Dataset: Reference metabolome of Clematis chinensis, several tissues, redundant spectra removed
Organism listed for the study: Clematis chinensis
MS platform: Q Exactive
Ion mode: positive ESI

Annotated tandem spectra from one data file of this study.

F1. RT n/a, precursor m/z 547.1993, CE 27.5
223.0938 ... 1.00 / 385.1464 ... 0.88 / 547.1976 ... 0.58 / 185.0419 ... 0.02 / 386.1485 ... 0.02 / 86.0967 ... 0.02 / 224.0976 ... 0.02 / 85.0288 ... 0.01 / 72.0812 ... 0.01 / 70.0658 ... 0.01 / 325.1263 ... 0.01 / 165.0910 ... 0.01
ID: Likely formula C22H36O14 ([M+Na]+, ion C22H36NaO14+). Confidence 0.98.
Annotated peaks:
223.0938 C10H16NaO4+
385.1464 C16H26NaO9+
547.1976 C22H36NaO14+ precursor

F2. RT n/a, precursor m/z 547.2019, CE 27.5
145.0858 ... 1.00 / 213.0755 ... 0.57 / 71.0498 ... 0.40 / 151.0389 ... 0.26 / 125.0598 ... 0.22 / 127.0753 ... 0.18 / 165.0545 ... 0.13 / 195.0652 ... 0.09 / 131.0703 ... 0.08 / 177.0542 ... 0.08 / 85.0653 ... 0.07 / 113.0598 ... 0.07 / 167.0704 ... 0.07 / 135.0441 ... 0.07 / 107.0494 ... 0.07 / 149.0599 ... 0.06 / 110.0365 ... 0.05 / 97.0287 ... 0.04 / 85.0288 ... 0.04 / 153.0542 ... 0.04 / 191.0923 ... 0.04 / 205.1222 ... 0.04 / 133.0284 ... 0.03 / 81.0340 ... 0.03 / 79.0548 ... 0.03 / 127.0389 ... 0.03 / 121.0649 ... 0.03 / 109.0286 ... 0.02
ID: Best ion formula, uncertain: C24H35O14+. Confidence 0.57.
Annotated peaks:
71.0498 C4H7O+
85.0288 C4H5O2+
85.0653 C5H9O+
97.0287 C5H5O2+
107.0494 C7H7O+
113.0598 C6H9O2+
125.0598 C7H9O2+
127.0753 C7H11O2+
131.0703 C6H11O3+
135.0441 C8H7O2+
145.0858 C7H13O3+
149.0599 C9H9O2+
151.0389 C8H7O3+
153.0542 C8H9O3+
165.0545 C9H9O3+
167.0704 C9H11O3+
177.0542 C10H9O3+
195.0652 C10H11O4+
213.0755 C10H13O5+

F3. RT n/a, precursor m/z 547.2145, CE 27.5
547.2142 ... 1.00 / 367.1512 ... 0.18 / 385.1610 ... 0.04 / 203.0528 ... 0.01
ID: The ion is C26H36NaO11+. Confidence 0.98.
Structure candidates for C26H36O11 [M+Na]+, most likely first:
C=C1OC2C(CCC3(C)C(OC4OC(CO)C(O)C(O)C4O)CC4(CC23)OC2=C(O4)C(C)OC2=O)C1C (0.14)
other (0.86)
Annotated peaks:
367.1512 C20H24NaO5+
385.1610 C20H26NaO6+
547.2142 C26H36NaO11+ precursor

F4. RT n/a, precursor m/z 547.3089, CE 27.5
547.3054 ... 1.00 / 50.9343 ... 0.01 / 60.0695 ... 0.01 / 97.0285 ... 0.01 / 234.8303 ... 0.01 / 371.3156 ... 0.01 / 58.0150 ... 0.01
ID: Not annotated.

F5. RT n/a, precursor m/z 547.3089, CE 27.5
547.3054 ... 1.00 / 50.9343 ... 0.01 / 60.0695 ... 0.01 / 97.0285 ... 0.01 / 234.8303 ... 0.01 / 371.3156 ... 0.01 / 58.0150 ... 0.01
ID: Not annotated.
